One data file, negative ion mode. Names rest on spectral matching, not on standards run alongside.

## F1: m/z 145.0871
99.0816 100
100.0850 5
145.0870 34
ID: Ion formula C7H13O3-; adduct and structure open. Energy setting: 27.5.
Annotated peaks: 99.0816 = C6H11O- loss of CH2O2 | 145.0870 = C7H13O3- precursor

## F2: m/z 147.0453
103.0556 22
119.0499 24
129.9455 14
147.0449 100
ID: Ion formula C9H7O2-; adduct and structure open. Energy setting: 27.5.
Annotated peaks: 103.0556 = C8H7- loss of CO2 | 119.0499 = C8H7O- loss of CO | 147.0449 = C9H7O2- precursor

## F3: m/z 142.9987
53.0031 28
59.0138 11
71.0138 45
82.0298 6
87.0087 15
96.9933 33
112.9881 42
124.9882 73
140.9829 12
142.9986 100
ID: Ion formula C5H3O5-; adduct and structure open. Energy setting: 27.5.
Annotated peaks: 53.0031 = C3HO- loss of C2H2O4 | 59.0138 = C2H3O2- loss of C3O3 | 71.0138 = C3H3O2- loss of C2O3 | 87.0087 = C3H3O3- loss of C2O2 | 96.9933 = C4HO3- loss of CH2O2 | 112.9881 = C4HO4- loss of CH2O | 142.9986 = C5H3O5- precursor

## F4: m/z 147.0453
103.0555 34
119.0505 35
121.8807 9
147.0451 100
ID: Ion formula C9H7O2-; adduct and structure open. Energy setting: 27.5.
Annotated peaks: 103.0555 = C8H7- loss of CO2 | 119.0505 = C8H7O- loss of CO | 147.0451 = C9H7O2- precursor

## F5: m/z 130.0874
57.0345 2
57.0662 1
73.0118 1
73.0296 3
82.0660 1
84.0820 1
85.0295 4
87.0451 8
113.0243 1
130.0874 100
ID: Ion formula C6H12NO2-; adduct and structure open. Class: Carboxylic acids and derivatives. Energy setting: 27.5.
Annotated peaks: 57.0345 = C3H5O- loss of C3H7NO | 73.0296 = C3H5O2- loss of C3H7N | 82.0660 = C5H8N- loss of CH4O2 | 84.0820 = C5H10N- loss of CH2O2 | 85.0295 = C4H5O2- loss of C2H7N | 87.0451 = C4H7O2- loss of C2H5N | 130.0874 = C6H12NO2- precursor

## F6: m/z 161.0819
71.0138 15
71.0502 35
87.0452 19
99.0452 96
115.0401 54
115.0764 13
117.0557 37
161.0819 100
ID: Ion formula C7H13O4-; adduct and structure open. Energy setting: 27.5.
Annotated peaks: 71.0138 = C3H3O2- loss of C4H10O2 | 71.0502 = C4H7O- loss of C3H6O3 | 87.0452 = C4H7O2- loss of C3H6O2 | 99.0452 = C5H7O2- loss of C2H6O2 | 115.0401 = C5H7O3- loss of C2H6O | 115.0764 = C6H11O2- loss of CH2O2 | 117.0557 = C5H9O3- loss of C2H4O | 161.0819 = C7H13O4- precursor

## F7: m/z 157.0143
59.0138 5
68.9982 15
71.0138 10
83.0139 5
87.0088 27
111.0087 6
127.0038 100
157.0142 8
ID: Ion formula C6H5O5-; adduct and structure open. Energy setting: 27.5.
Annotated peaks: 59.0138 = C2H3O2- loss of C4H2O3 | 68.9982 = C3HO2- loss of C3H4O3 | 71.0138 = C3H3O2- loss of C3H2O3 | 83.0139 = C4H3O2- loss of C2H2O3 | 87.0088 = C3H3O3- loss of C3H2O2 | 111.0087 = C5H3O3- loss of CH2O2 | 127.0038 = C5H3O4- loss of CH2O | 157.0142 = C6H5O5- precursor

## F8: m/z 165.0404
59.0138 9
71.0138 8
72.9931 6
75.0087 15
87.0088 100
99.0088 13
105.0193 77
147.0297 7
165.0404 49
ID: Ion formula C5H9O6-; adduct and structure open. Class: Organooxygen compounds. Energy setting: 27.5.
Annotated peaks: 59.0138 = C2H3O2- loss of C3H6O4 | 71.0138 = C3H3O2- loss of C2H6O4 | 72.9931 = C2HO3- loss of C3H8O3 | 75.0087 = C2H3O3- loss of C3H6O3 | 87.0088 = C3H3O3- loss of C2H6O3 | 99.0088 = C4H3O3- loss of CH6O3 | 105.0193 = C3H5O4- loss of C2H4O2 | 147.0297 = C5H7O5- loss of H2O | 165.0404 = C5H9O6- precursor

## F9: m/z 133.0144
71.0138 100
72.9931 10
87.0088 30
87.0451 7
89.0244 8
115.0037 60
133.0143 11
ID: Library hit: Malic acid; C4H6O5; [M-H]-; O=C(O)CC(O)C(=O)O. Belongs to Organic acids and derivatives > Hydroxy acids and derivatives. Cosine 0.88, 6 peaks. Energy setting: 27.5.
Annotated peaks: 71.0138 = C3H3O2- loss of CH2O3 | 72.9931 = C2HO3- loss of C2H4O2 | 87.0088 = C3H3O3- loss of CH2O2 | 89.0244 = C3H5O3- loss of CO2 | 115.0037 = C4H3O4- loss of H2O | 133.0143 = C4H5O5- precursor

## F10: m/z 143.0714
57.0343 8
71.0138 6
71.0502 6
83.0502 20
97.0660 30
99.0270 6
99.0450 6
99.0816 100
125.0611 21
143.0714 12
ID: Ion formula C7H11O3-; adduct and structure open. Energy setting: 27.5.
Annotated peaks: 57.0343 = C3H5O- loss of C4H6O2 | 71.0138 = C3H3O2- loss of C4H8O | 71.0502 = C4H7O- loss of C3H4O2 | 83.0502 = C5H7O- loss of C2H4O2 | 97.0660 = C6H9O- loss of CH2O2 | 99.0450 = C5H7O2- loss of C2H4O | 99.0816 = C6H11O- loss of CO2 | 125.0611 = C7H9O2- loss of H2O | 143.0714 = C7H11O3- precursor

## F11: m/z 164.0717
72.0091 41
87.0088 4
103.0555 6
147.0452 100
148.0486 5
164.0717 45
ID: [M-H]-, C9H11NO2, NC(Cc1ccccc1)C(=O)O, Phenylalanine [level 2]. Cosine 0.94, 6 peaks. Energy setting: 27.5.
Annotated peaks: 72.0091 = C2H2NO2- loss of C7H8 | 103.0555 = C8H7- loss of CH3NO2 | 147.0452 = C9H7O2- loss of NH3 | 164.0717 = C9H10NO2- precursor

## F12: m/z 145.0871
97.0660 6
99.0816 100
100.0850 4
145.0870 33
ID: Ion formula C7H13O3-; adduct and structure open. Energy setting: 27.5.
Annotated peaks: 97.0660 = C6H9O- loss of CH4O2 | 99.0816 = C6H11O- loss of CH2O2 | 145.0870 = C7H13O3- precursor

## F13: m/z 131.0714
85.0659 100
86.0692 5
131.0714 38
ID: Ion formula C6H11O3-; adduct and structure open. Energy setting: 27.5.
Annotated peaks: 85.0659 = C5H9O- loss of CH2O2 | 131.0714 = C6H11O3- precursor

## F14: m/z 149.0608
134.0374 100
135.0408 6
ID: Ion formula C9H9O2-; adduct and structure open. Class: Phenols. Energy setting: 27.5.
Annotated peaks: 134.0374 = C8H6O2-•

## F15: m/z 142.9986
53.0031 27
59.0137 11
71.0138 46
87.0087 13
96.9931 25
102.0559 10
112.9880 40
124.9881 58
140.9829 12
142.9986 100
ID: Ion formula C5H3O5-; adduct and structure open. Energy setting: 27.5.
Annotated peaks: 53.0031 = C3HO- loss of C2H2O4 | 59.0137 = C2H3O2- loss of C3O3 | 71.0138 = C3H3O2- loss of C2O3 | 87.0087 = C3H3O3- loss of C2O2 | 96.9931 = C4HO3- loss of CH2O2 | 112.9880 = C4HO4- loss of CH2O | 142.9986 = C5H3O5- precursor

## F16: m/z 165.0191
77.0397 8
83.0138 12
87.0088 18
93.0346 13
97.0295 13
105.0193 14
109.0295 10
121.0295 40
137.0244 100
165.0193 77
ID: Ion C8H5O4-, likely [M-H]- of C8H6O4; structure open. Energy setting: 27.5.
Annotated peaks: 77.0397 = C6H5- loss of C2O4 | 83.0138 = C4H3O2- loss of C4H2O2 | 93.0346 = C6H5O- loss of C2O3 | 109.0295 = C6H5O2- loss of C2O2 | 121.0295 = C7H5O2- loss of CO2 | 137.0244 = C7H5O3- loss of CO | 165.0193 = C8H5O4- precursor
Chance of each structure for C8H6O4 [M-H]-: 4,5-dihydroxyphthalaldehyde, O=Cc1cc(O)c(O)cc1C=O, p=8% | 2,5-dihydroxybenzene-1,3-dicarbaldehyde, O=Cc1cc(O)cc(C=O)c1O, p=8% | not listed, p=84%

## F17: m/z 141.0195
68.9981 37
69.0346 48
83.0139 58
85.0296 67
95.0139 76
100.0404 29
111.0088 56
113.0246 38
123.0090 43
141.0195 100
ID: Ion formula C6H5O4-; adduct and structure open. Energy setting: 27.5.
Annotated peaks: 68.9981 = C3HO2- loss of C3H4O2 | 69.0346 = C4H5O- loss of C2O3 | 83.0139 = C4H3O2- loss of C2H2O2 | 85.0296 = C4H5O2- loss of C2O2 | 95.0139 = C5H3O2- loss of CH2O2 | 111.0088 = C5H3O3- loss of CH2O | 113.0246 = C5H5O3- loss of CO | 141.0195 = C6H5O4- precursor

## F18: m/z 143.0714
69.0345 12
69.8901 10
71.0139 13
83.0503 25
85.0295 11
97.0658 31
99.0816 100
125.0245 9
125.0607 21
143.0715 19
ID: Ion formula C7H11O3-; adduct and structure open. Energy setting: 27.5.
Annotated peaks: 69.0345 = C4H5O- loss of C3H6O2 | 71.0139 = C3H3O2- loss of C4H8O | 83.0503 = C5H7O- loss of C2H4O2 | 85.0295 = C4H5O2- loss of C3H6O | 97.0658 = C6H9O- loss of CH2O2 | 99.0816 = C6H11O- loss of CO2 | 125.0607 = C7H9O2- loss of H2O | 143.0715 = C7H11O3- precursor

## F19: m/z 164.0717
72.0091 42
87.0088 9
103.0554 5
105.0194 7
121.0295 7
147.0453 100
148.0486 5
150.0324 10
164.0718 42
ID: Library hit: Phenylalanine; C9H11NO2; [M-H]-; NC(Cc1ccccc1)C(=O)O. Belongs to Organic acids and derivatives > Carboxylic acids and derivatives. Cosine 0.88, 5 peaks. Energy setting: 27.5.
Annotated peaks: 72.0091 = C2H2NO2- loss of C7H8 | 121.0295 = C7H5O2- loss of C2H5N | 147.0453 = C9H7O2- loss of NH3 | 164.0718 = C9H10NO2- precursor

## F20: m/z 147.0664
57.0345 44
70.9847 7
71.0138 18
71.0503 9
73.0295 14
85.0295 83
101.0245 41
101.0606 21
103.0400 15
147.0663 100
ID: Ion formula C6H11O4-; adduct and structure open. Energy setting: 27.5.
Annotated peaks: 57.0345 = C3H5O- loss of C3H6O3 | 71.0138 = C3H3O2- loss of C3H8O2 | 71.0503 = C4H7O- loss of C2H4O3 | 73.0295 = C3H5O2- loss of C3H6O2 | 85.0295 = C4H5O2- loss of C2H6O2 | 101.0245 = C4H5O3- loss of C2H6O | 101.0606 = C5H9O2- loss of CH2O2 | 103.0400 = C4H7O3- loss of C2H4O | 147.0663 = C6H11O4- precursor

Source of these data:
Species named by the depositors: Euonymus alatus
MS platform: Q Exactive
Study: Reference metabolome of Euonymus alatus, several tissues, redundant spectra removed
